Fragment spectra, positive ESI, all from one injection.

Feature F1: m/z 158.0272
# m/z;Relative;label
50.0156;531;C4H2+•
51.0234;449;C4H3+ loss of C2H5NO2S
53.0027;27;
53.0390;510;C4H5+ loss of C2H3NO2S
55.9348;97;
65.0024;24;C4HO+ loss of C2H7NOS
72.9374;26;
77.0387;123;C6H5+ loss of H3NO2S
95.0492;999;C6H7O+ loss of HNOS
96.0524;71;
97.0076;153;
105.0449;187;
125.0027;76;
141.0005;228;
C6H7NO2S, [M+H]+: Benzenesulfonamide or an isomer (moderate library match). NS(=O)(=O)c1ccccc1. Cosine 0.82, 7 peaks. Eluted at 556 s.

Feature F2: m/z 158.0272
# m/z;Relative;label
50.0156;496;C4H2+•
51.0234;410;C4H3+ loss of C2H5NO2S
53.0390;505;C4H5+ loss of C2H3NO2S
55.9348;136;
65.0025;33;C4HO+ loss of C2H7NOS
77.0386;139;C6H5+ loss of H3NO2S
78.9971;22;
95.0492;999;C6H7O+ loss of HNOS
96.0526;37;
97.0077;230;
105.0449;161;
106.9921;37;
125.0026;125;
141.0007;253;
Tentative: Benzenesulfonamide (C6H7NO2S, [M+H]+), c1cccc(S(N)(=O)=O)c1, or a close isomer. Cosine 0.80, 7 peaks. Eluted at 510 s.

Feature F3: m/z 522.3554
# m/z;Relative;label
55.0547;24;
56.0498;110;C3H6N+
58.0655;39;
59.0733;22;
60.0811;323;C3H10N+
71.0731;330;
86.0965;413;C5H12N+
98.9842;259;H4O4P+
104.1070;999;C5H14NO+
124.9998;100;C2H6O4P+
184.0734;805;C5H15NO4P+
504.3411;20;
522.3553;405;precursor
LPC 18:1, C26H52NO7P, [M+H]+; lysophosphatidylcholine by its class-specific fragments. Eluted at 547 s.

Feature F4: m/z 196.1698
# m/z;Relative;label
51.0233;22;C4H3+ loss of C8H19NO
53.0390;29;C4H5+ loss of C8H17NO
55.0182;30;C3H3O+ loss of C9H19N
55.0546;252;C4H7+ loss of C8H15NO
57.0701;18;C4H9+ loss of C8H13NO
67.0545;128;C5H7+ loss of C7H15NO
69.0700;82;C5H9+ loss of C7H13NO
70.0654;16;C4H8N+ loss of C8H14O
79.0543;26;C6H7+ loss of C6H15NO
81.0699;127;C6H9+ loss of C6H13NO
84.0444;56;C4H6NO+ loss of C8H16
93.0702;19;C7H9+ loss of C5H13NO
95.0857;78;C7H11+ loss of C5H11NO
196.1698;999;precursor
Ion C12H22NO+, likely [M+H]+ of C12H21NO; structure open. Eluted at 538 s.
Ranked candidates for C12H21NO [M+H]+: 5-[(E)-oct-1-enyl]pyrrolidin-2-one, CCCCCCC=CC1CCC(=O)N1: 16%; not listed: 84%

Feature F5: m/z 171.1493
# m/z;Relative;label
55.0546;999;C4H7+ loss of C5H12N2O
55.9347;494;
60.9581;118;
69.0699;109;C5H9+ loss of C4H10N2O
71.9294;345;
72.0445;982;C3H6NO+ loss of C6H13N
72.9373;236;
88.9526;98;
89.0710;526;C3H9N2O+ loss of C6H10
97.0075;185;
125.9608;108;
130.9665;133;
148.9772;286;
171.1489;560;precursor
Ion C9H19N2O+, likely [M+H]+ of C9H18N2O; structure open. Eluted at 532 s.
Ranked candidates for C9H18N2O [M+H]+: 3-Cyclohexyl-1,1-dimethylurea, CN(C)C(=O)NC1CCCCC1: 31%; N,N,4,4,6-pentamethyl-5,6-dihydro-1,3-oxazin-2-amine, CC1CC(C)(C)N=C(N(C)C)O1: 3%; not listed: 66%

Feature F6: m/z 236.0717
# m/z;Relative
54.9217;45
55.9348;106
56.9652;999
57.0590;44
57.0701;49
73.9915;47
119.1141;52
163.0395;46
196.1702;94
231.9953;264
Unassigned. Eluted at 511 s.

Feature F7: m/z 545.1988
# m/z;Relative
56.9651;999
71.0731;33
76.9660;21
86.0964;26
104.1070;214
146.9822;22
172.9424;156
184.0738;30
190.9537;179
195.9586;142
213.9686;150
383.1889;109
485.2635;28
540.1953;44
No annotation. Eluted at 548 s.

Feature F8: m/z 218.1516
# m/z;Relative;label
50.0155;486;C4H2+•
51.0188;198;
51.0233;748;C4H3+ loss of C8H18NNaO
52.0267;272;
53.0389;549;C4H5+ loss of C8H16NNaO
54.0423;125;
56.9651;361;
95.0492;999;C6H7O+ loss of C6H14NNa
96.0526;422;
105.0448;187;
141.0007;254;
143.9997;130;
161.0266;171;
218.1517;669;precursor
Ion formula C12H21NNaO+; adduct and structure open. This ion alone may not settle the call. Eluted at 548 s.

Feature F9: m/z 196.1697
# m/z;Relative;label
51.0235;19;C4H3+ loss of C8H19NO
53.0026;27;C3HO+ loss of C9H21N
53.0391;19;C4H5+ loss of C8H17NO
55.0181;17;C3H3O+ loss of C9H19N
55.0546;247;C4H7+ loss of C8H15NO
67.0544;172;C5H7+ loss of C7H15NO
69.0700;62;C5H9+ loss of C7H13NO
79.0542;76;C6H7+ loss of C6H15NO
81.0699;126;C6H9+ loss of C6H13NO
84.0446;34;C4H6NO+ loss of C8H16
91.0545;18;C7H7+ loss of C5H15NO
93.0700;34;C7H9+ loss of C5H13NO
95.0856;87;C7H11+ loss of C5H11NO
196.1697;999;precursor
Ion C12H22NO+, likely [M+H]+ of C12H21NO; structure open. Eluted at 515 s.
Ranked candidates for C12H21NO [M+H]+: 5-[(E)-oct-1-enyl]pyrrolidin-2-one, CCCCCCC=CC1CCC(=O)N1: 16%; not listed: 84%

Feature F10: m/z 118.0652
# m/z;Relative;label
50.0155;530;C4H2+•
51.0234;999;C4H3+ loss of C4H5N
53.0026;65;
53.0390;423;C4H5+ loss of C4H3N
58.0655;232;
59.9307;31;
65.0024;106;
72.0809;29;
77.0385;193;C6H5+ loss of C2H3N
91.0543;41;C7H7+ loss of HCN
95.0492;844;
96.0525;40;
105.0449;166;
118.0652;844;precursor
Ion formula C8H8N+; adduct and structure open. Eluted at 548 s.

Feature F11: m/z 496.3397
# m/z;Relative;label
56.0499;115;C3H6N+
57.0702;23;
58.0654;71;C3H8N+
60.0811;354;C3H10N+
71.0731;363;
86.0965;412;C5H12N+
98.9842;245;H4O4P+
104.1071;999;C5H14NO+
124.9999;107;C2H6O4P+
184.0735;807;C5H15NO4P+
496.3401;413;precursor
Lipid: LPC 16:0 (C24H50NO7P, [M+H]+). Eluted at 513 s.

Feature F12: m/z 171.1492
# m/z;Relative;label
55.0546;999;C4H7+ loss of C5H12N2O
55.9348;452;
60.9579;116;
69.0701;96;C5H9+ loss of C4H10N2O
71.9295;289;
72.0445;989;C3H6NO+ loss of C6H13N
72.9372;94;
83.0855;111;C6H11+ loss of C3H8N2O
88.9529;96;
89.0710;506;C3H9N2O+ loss of C6H10
97.0080;135;
125.9610;88;
148.9771;255;
171.1484;431;precursor
Ion C9H19N2O+, likely [M+H]+ of C9H18N2O; structure open. Eluted at 509 s.
Ranked candidates for C9H18N2O [M+H]+: 3-Cyclohexyl-1,1-dimethylurea, CN(C)C(=O)NC1CCCCC1: 31%; N,N,4,4,6-pentamethyl-5,6-dihydro-1,3-oxazin-2-amine, CC1CC(C)(C)N=C(N(C)C)O1: 3%; not listed: 66%

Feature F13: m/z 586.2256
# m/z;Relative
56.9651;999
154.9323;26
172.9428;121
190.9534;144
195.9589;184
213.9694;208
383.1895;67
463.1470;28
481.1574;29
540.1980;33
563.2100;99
No annotation. Eluted at 546 s.

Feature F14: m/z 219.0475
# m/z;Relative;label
50.0156;473;C4H2+•
51.0234;729;C4H3+ loss of C8H8O2S
53.0390;433;C4H5+ loss of C8H6O2S
55.0546;63;C4H7+ loss of C8H4O2S
56.9651;312;
95.0492;999;C6H7O+ loss of C6H4OS
105.0452;166;
141.0007;318;C6H5O2S+ loss of C6H6
149.0127;90;
194.0692;64;
219.0478;289;precursor
Best structure, with high confidence: Diphenylsulfone, O=S(=O)(c1ccccc1)c1ccccc1 (C12H10O2S, [M+H]+). Likely class: Benzene and substituted derivatives. Eluted at 532 s.
Ranked candidates for C12H10O2S [M+H]+: Diphenylsulfone, O=S(=O)(c1ccccc1)c1ccccc1: 92%; not listed: 8%

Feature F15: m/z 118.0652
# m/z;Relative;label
50.0155;488;C4H2+•
51.0233;999;C4H3+ loss of C4H5N
53.0025;46;
53.0390;452;C4H5+ loss of C4H3N
56.9650;36;
58.0654;262;
59.0732;27;
65.0025;114;
72.0809;39;
77.0385;240;C6H5+ loss of C2H3N
81.0336;31;
95.0492;832;
105.0450;148;
118.0652;879;precursor
Ion formula C8H8N+; adduct and structure open. Eluted at 524 s.

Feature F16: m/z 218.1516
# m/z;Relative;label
50.0156;465;C4H2+•
51.0234;908;C4H3+ loss of C8H18NNaO
52.0267;234;
53.0390;500;C4H5+ loss of C8H16NNaO
56.9651;220;
57.0702;97;C4H9+ loss of C8H12NNaO
95.0491;999;C6H7O+ loss of C6H14NNa
96.0525;449;
105.0448;192;
141.0001;310;
142.9957;166;
143.9998;229;
161.0263;177;
218.1515;714;precursor
Ion formula C12H21NNaO+; adduct and structure open. This ion alone may not settle the call. Eluted at 525 s.

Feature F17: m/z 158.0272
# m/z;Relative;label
50.0156;462;C4H2+•
51.0234;417;C4H3+ loss of C2H5NO2S
53.0026;31;
53.0390;519;C4H5+ loss of C2H3NO2S
55.9348;161;
65.0025;35;C4HO+ loss of C2H7NOS
77.0386;128;C6H5+ loss of H3NO2S
95.0492;999;C6H7O+ loss of HNOS
96.0523;60;
97.0077;186;
105.0446;135;
106.9918;31;
125.0029;145;
141.0005;257;
[M+H]+ of C6H7NO2S. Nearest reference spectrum Benzenesulfonamide, NS(=O)(=O)c1ccccc1; the fit is partial, so an isomer is as likely. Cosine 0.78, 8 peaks. Eluted at 533 s.

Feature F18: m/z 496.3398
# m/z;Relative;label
56.0498;110;C3H6N+
57.0702;20;
58.0654;57;C3H8N+
60.0811;263;C3H10N+
71.0731;357;
86.0965;364;C5H12N+
98.9842;267;H4O4P+
104.1071;999;C5H14NO+
125.0001;110;C2H6O4P+
184.0735;751;C5H15NO4P+
496.3401;389;precursor
lysophosphatidylcholine; LPC 16:0; C24H50NO7P; [M+H]+. Eluted at 536 s.

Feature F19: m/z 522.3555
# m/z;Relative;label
55.0547;32;
56.0498;112;C3H6N+
58.0655;32;
60.0811;281;C3H10N+
71.0730;364;
86.0965;397;C5H12N+
91.9239;21;
98.9842;220;H4O4P+
104.1070;999;C5H14NO+
124.9998;127;C2H6O4P+
184.0734;857;C5H15NO4P+
258.1110;21;
522.3557;392;precursor
Fragments are those of a lysophosphatidylcholine. Mass fits LPC 18:1, C26H52NO7P, as [M+H]+. Eluted at 523 s.

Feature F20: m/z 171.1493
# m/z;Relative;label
55.0546;786;C4H7+ loss of C5H12N2O
55.9347;544;
57.0702;80;C4H9+ loss of C5H10N2O
60.9579;102;
71.9293;293;
72.0445;999;C3H6NO+ loss of C6H13N
72.9373;80;
83.0855;95;C6H11+ loss of C3H8N2O
88.9529;121;
89.0709;609;C3H9N2O+ loss of C6H10
97.0077;86;
130.9668;71;
148.9766;246;
171.1491;613;precursor
Ion C9H19N2O+, likely [M+H]+ of C9H18N2O; structure open. Eluted at 555 s.
Ranked candidates for C9H18N2O [M+H]+: 3-Cyclohexyl-1,1-dimethylurea, CN(C)C(=O)NC1CCCCC1: 30%; N,N,4,4,6-pentamethyl-5,6-dihydro-1,3-oxazin-2-amine, CC1CC(C)(C)N=C(N(C)C)O1: 3%; not listed: 67%

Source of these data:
Organism: Homo sapiens
Acquired on: Q Exactive
Run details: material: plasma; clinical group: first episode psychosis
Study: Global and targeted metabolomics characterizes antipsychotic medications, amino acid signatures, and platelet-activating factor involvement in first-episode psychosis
